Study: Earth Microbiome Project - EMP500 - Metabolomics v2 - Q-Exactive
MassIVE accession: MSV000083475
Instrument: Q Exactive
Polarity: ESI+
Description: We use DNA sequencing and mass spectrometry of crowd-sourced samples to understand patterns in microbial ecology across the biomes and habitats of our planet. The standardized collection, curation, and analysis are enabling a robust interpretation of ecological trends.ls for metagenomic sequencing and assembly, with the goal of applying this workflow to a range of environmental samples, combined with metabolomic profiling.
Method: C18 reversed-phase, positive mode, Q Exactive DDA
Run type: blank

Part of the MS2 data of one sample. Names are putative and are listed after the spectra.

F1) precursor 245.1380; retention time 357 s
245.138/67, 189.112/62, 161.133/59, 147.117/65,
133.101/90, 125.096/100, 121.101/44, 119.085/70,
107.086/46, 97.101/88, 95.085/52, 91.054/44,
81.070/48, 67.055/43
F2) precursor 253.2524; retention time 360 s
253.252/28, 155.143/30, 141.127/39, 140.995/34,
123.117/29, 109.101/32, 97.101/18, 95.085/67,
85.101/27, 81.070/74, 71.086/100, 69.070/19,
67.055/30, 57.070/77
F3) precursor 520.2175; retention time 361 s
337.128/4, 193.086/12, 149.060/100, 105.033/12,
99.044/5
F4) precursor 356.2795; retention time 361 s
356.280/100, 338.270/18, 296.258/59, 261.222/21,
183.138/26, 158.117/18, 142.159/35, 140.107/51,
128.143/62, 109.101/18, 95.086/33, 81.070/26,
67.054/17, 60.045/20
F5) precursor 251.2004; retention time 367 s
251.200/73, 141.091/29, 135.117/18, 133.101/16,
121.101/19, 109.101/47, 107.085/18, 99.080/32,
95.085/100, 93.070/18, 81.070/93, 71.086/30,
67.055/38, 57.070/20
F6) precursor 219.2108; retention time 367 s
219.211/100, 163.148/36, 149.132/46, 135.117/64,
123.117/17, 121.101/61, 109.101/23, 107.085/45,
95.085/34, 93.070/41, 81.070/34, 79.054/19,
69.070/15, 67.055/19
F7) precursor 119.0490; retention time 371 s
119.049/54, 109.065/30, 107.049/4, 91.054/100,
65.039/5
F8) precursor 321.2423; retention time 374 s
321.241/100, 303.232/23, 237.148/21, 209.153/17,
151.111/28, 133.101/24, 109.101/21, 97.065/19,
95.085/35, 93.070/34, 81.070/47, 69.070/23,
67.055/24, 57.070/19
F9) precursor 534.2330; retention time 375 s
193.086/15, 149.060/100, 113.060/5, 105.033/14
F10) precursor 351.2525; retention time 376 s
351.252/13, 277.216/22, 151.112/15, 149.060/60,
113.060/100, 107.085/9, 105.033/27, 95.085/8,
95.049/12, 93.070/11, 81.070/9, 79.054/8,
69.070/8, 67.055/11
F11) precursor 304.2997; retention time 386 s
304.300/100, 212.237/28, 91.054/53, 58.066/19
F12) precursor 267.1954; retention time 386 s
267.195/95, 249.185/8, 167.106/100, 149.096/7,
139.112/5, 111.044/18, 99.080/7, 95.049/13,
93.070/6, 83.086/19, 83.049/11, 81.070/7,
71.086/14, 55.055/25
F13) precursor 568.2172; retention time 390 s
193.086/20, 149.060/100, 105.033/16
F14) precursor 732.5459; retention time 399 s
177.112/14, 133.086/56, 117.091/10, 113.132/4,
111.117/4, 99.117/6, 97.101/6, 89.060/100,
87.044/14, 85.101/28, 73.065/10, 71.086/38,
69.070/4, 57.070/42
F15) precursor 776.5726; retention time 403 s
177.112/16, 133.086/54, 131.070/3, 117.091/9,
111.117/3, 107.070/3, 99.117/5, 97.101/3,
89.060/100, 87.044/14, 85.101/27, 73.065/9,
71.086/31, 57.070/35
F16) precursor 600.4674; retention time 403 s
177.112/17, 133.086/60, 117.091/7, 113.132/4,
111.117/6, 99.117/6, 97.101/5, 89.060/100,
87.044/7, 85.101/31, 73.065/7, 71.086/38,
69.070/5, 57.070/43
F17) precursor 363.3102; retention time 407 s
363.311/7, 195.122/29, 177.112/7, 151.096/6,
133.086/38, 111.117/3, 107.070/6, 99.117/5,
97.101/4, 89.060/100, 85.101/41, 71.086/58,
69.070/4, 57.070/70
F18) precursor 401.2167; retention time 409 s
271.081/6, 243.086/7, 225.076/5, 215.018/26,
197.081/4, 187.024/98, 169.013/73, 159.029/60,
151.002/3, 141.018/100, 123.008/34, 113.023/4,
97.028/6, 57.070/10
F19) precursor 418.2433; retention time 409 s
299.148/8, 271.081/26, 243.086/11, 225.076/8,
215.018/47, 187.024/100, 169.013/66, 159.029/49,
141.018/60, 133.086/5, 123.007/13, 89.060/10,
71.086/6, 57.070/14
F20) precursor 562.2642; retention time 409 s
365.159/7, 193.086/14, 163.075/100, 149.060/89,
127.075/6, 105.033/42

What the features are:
F1 (245.1380): Best ion formula, uncertain: C12H21O5+. Possibly formed in the source. (p = 0.63).
Peak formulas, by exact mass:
m/z 67.055 C5H7+
m/z 81.070 C6H9+
m/z 91.054 C7H7+
m/z 95.085 C7H11+
m/z 97.101 C7H13+
m/z 107.086 C8H11+
m/z 119.085 C9H11+
m/z 121.101 C9H13+
m/z 125.096 C8H13O+
m/z 133.101 C10H13+
m/z 147.117 C11H15+
m/z 189.112 C9H17O4+
m/z 245.138 C12H21O5+ precursor
F2 (253.2524): The ion is C17H33O+. Likely class: Fatty Acyls.
Peak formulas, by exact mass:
m/z 57.070 C4H9+
m/z 67.055 C5H7+
m/z 69.070 C5H9+
m/z 71.086 C5H11+
m/z 81.070 C6H9+
m/z 85.101 C6H13+
m/z 95.085 C7H11+
m/z 97.101 C7H13+
m/z 109.101 C8H13+
m/z 123.117 C9H15+
m/z 141.127 C9H17O+
m/z 155.143 C10H19O+
m/z 253.252 C17H33O+ precursor
F3 (520.2175): Ion C26H34NO10+, likely [M+NH4]+ of C26H30O10; structure open. Likely class: Benzene and substituted derivatives. (p = 0.97).
Structure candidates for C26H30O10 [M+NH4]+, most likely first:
O=C(CCC(=O)OCCOCCOC(=O)c1ccccc1)OCCOCCOC(=O)c1ccccc1 (in silico), p=0.23
other, p=0.77
Peak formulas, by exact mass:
m/z 99.044 C5H7O2+
m/z 105.033 C7H5O+
m/z 149.060 C9H9O2+
m/z 193.086 C11H13O3+
F4 (356.2795): Ion C20H38NO4+, likely [M+H]+ of C20H37NO4; structure open.
Peak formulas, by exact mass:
m/z 60.045 C2H6NO+
m/z 67.054 C5H7+
m/z 81.070 C6H9+
m/z 95.086 C7H11+
m/z 109.101 C8H13+
m/z 128.143 C8H18N+
m/z 140.107 C8H14NO+
m/z 142.159 C9H20N+
m/z 158.117 C8H16NO2+
m/z 183.138 C11H19O2+
m/z 261.222 C18H29O+
m/z 296.258 C18H34NO2+
m/z 338.270 C20H36NO3+
m/z 356.280 C20H38NO4+ precursor
F5 (251.2004): The ion is C16H27O2+. Likely class: Fatty Acyls.
Peak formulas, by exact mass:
m/z 57.070 C4H9+
m/z 67.055 C5H7+
m/z 71.086 C5H11+
m/z 81.070 C6H9+
m/z 93.070 C7H9+
m/z 95.085 C7H11+
m/z 99.080 C6H11O+
m/z 107.085 C8H11+
m/z 109.101 C8H13+
m/z 121.101 C9H13+
m/z 133.101 C10H13+
m/z 135.117 C10H15+
m/z 141.091 C8H13O2+
m/z 251.200 C16H27O2+ precursor
F6 (219.2108): The ion is C16H27+. (p = 1.00).
Peak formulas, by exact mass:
m/z 67.055 C5H7+
m/z 69.070 C5H9+
m/z 79.054 C6H7+
m/z 81.070 C6H9+
m/z 93.070 C7H9+
m/z 95.085 C7H11+
m/z 107.085 C8H11+
m/z 109.101 C8H13+
m/z 121.101 C9H13+
m/z 123.117 C9H15+
m/z 135.117 C10H15+
m/z 149.132 C11H17+
m/z 163.148 C12H19+
m/z 219.211 C16H27+ precursor
F7 (119.0490): The ion is C8H7O+. (p = 1.00).
Peak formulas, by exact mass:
m/z 65.039 C5H5+
m/z 91.054 C7H7+
m/z 119.049 C8H7O+ precursor
F8 (321.2423): The ion is C20H33O3+. (p = 1.00).
Peak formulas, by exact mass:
m/z 57.070 C4H9+
m/z 67.055 C5H7+
m/z 69.070 C5H9+
m/z 81.070 C6H9+
m/z 93.070 C7H9+
m/z 95.085 C7H11+
m/z 97.065 C6H9O+
m/z 109.101 C8H13+
m/z 133.101 C10H13+
m/z 151.111 C10H15O+
m/z 209.153 C13H21O2+
m/z 237.148 C14H21O3+
m/z 303.232 C20H31O2+
m/z 321.241 C20H33O3+ precursor
F9 (534.2330): Ion C27H36NO10+, likely [M+NH4]+ of C27H32O10; structure open. Likely class: Benzene and substituted derivatives.
Structure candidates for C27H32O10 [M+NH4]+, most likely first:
O=C(CCCC(=O)OCCOCCOC(=O)c1ccccc1)OCCOCCOC(=O)c1ccccc1 (in silico), p=0.20
other, p=0.80
Peak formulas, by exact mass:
m/z 105.033 C7H5O+
m/z 113.060 C6H9O2+
m/z 149.060 C9H9O2+
m/z 193.086 C11H13O3+
F10 (351.2525): The ion is C21H35O4+.
Peak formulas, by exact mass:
m/z 67.055 C5H7+
m/z 69.070 C5H9+
m/z 79.054 C6H7+
m/z 81.070 C6H9+
m/z 93.070 C7H9+
m/z 95.049 C6H7O+
m/z 95.085 C7H11+
m/z 105.033 C7H5O+
m/z 107.085 C8H11+
m/z 113.060 C6H9O2+
m/z 149.060 C9H9O2+
m/z 151.112 C10H15O+
m/z 277.216 C18H29O2+
m/z 351.252 C21H35O4+ precursor
F11 (304.2997): Benzododecinium, CCCCCCCCCCCC[N+](C)(C)Cc1ccccc1 or a close isomer (C21H38N, [M]+). Likely class: Benzene and substituted derivatives. (p = 0.97).
Structure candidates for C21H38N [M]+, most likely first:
Benzododecinium, CCCCCCCCCCCC[N+](C)(C)Cc1ccccc1, p=0.97
other, p=0.03
Peak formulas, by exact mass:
m/z 58.066 C3H8N+
m/z 91.054 C7H7+
m/z 212.237 C14H30N+
m/z 304.300 C21H38N+ precursor
F12 (267.1954): The ion is C16H27O3+.
Peak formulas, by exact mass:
m/z 55.055 C4H7+
m/z 71.086 C5H11+
m/z 81.070 C6H9+
m/z 83.049 C5H7O+
m/z 83.086 C6H11+
m/z 93.070 C7H9+
m/z 95.049 C6H7O+
m/z 99.080 C6H11O+
m/z 111.044 C6H7O2+
m/z 139.112 C9H15O+
m/z 149.096 C10H13O+
m/z 167.106 C10H15O2+
m/z 249.185 C16H25O2+
m/z 267.195 C16H27O3+ precursor
F13 (568.2172): Ion C30H34NO10+, likely [M+NH4]+ of C30H30O10; structure open. (p = 0.99).
Structure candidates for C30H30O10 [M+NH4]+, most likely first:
O=C(OCCOCCOC(=O)c1ccccc1C(=O)OCCOCCOC(=O)c1ccccc1)c1ccccc1 (in silico), p=0.19
other, p=0.81
Peak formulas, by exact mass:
m/z 105.033 C7H5O+
m/z 149.060 C9H9O2+
m/z 193.086 C11H13O3+
F14 (732.5459): Ion C36H78NO13+, likely [M+NH4]+ of C36H74O13; structure open. Likely class: Organooxygen compounds. (p = 0.91).
Structure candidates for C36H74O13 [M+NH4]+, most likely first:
CCCCCCCCCCCCOCCOCCOCCOCCOCCOCCOCCOCCOCCOCCOCCOCCO, p=0.46
other, p=0.54
Peak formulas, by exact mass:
m/z 57.070 C4H9+
m/z 69.070 C5H9+
m/z 71.086 C5H11+
m/z 73.065 C4H9O+
m/z 85.101 C6H13+
m/z 87.044 C4H7O2+
m/z 89.060 C4H9O2+
m/z 97.101 C7H13+
m/z 99.117 C7H15+
m/z 117.091 C6H13O2+
m/z 133.086 C6H13O3+
m/z 177.112 C8H17O4+
F15 (776.5726): Ion C38H82NO14+, likely [M+NH4]+ of C38H78O14; structure open. Likely class: Organooxygen compounds. (p = 0.93).
Structure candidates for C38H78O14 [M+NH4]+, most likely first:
CCCCCCCCCCCCOCCOCCOCCOCCOCCOCCOCCOCCOCCOCCOCCOCCOCCO, p=0.47
other, p=0.53
Peak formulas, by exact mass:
m/z 57.070 C4H9+
m/z 71.086 C5H11+
m/z 73.065 C4H9O+
m/z 85.101 C6H13+
m/z 87.044 C4H7O2+
m/z 89.060 C4H9O2+
m/z 99.117 C7H15+
m/z 117.091 C6H13O2+
m/z 133.086 C6H13O3+
m/z 177.112 C8H17O4+
F16 (600.4674): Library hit: Polidocanol; C30H62O10; [M+NH4]+; CCCCCCCCCCCCOCCOCCOCCOCCOCCOCCOCCOCCOCCO. Branching and double-bond position are not determined by this spectrum. Belongs to Organic oxygen compounds > Organooxygen compounds.
Peak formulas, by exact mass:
m/z 57.070 C4H9+
m/z 69.070 C5H9+
m/z 71.086 C5H11+
m/z 73.065 C4H9O+
m/z 85.101 C6H13+
m/z 87.044 C4H7O2+
m/z 89.060 C4H9O2+
m/z 97.101 C7H13+
m/z 99.117 C7H15+
m/z 111.117 C8H15+
m/z 113.132 C8H17+
m/z 117.091 C6H13O2+
m/z 133.086 C6H13O3+
m/z 177.112 C8H17O4+
F17 (363.3102): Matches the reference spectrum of 3,6,9,12-Tetraoxatetracosan-1-ol. Formula C20H42O5, ion [M+H]+, structure CCCCCCCCCCCCOCCOCCOCCOCCO. Chain, branch and double-bond positions are not determined.
Peak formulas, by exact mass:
m/z 57.070 C4H9+
m/z 69.070 C5H9+
m/z 71.086 C5H11+
m/z 85.101 C6H13+
m/z 97.101 C7H13+
m/z 99.117 C7H15+
m/z 107.070 C4H11O3+
m/z 111.117 C8H15+
m/z 151.096 C6H15O4+
m/z 195.122 C8H19O5+
m/z 363.311 C20H43O5+ precursor
F18 (401.2167): Ion C20H33O8+, likely [M+H]+ of C20H32O8; structure open. Likely class: Carboxylic acids and derivatives.
Peak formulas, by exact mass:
m/z 57.070 C4H9+
m/z 97.028 C5H5O2+
m/z 113.023 C5H5O3+
m/z 141.018 C6H5O4+
m/z 159.029 C6H7O5+
m/z 169.013 C7H5O5+
m/z 187.024 C7H7O6+
m/z 197.081 C10H13O4+
m/z 215.018 C8H7O7+
m/z 225.076 C11H13O5+
m/z 243.086 C11H15O6+
m/z 271.081 C12H15O7+
F19 (418.2433): Ion C20H36NO8+, likely [M+NH4]+ of C20H32O8; structure open. Likely class: Carboxylic acids and derivatives. (p = 0.98).
Peak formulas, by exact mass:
m/z 57.070 C4H9+
m/z 71.086 C5H11+
m/z 89.060 C4H9O2+
m/z 133.086 C6H13O3+
m/z 141.018 C6H5O4+
m/z 159.029 C6H7O5+
m/z 169.013 C7H5O5+
m/z 187.024 C7H7O6+
m/z 215.018 C8H7O7+
m/z 225.076 C11H13O5+
m/z 243.086 C11H15O6+
m/z 299.148 C15H23O6+
F20 (562.2642): Ion C29H40NO10+, likely [M+NH4]+ of C29H36O10; structure open. Likely class: Benzene and substituted derivatives. (p = 0.90).
Peak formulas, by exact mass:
m/z 105.033 C7H5O+
m/z 127.075 C7H11O2+
m/z 149.060 C9H9O2+
m/z 163.075 C10H11O2+
m/z 193.086 C11H13O3+
m/z 365.159 C19H25O7+
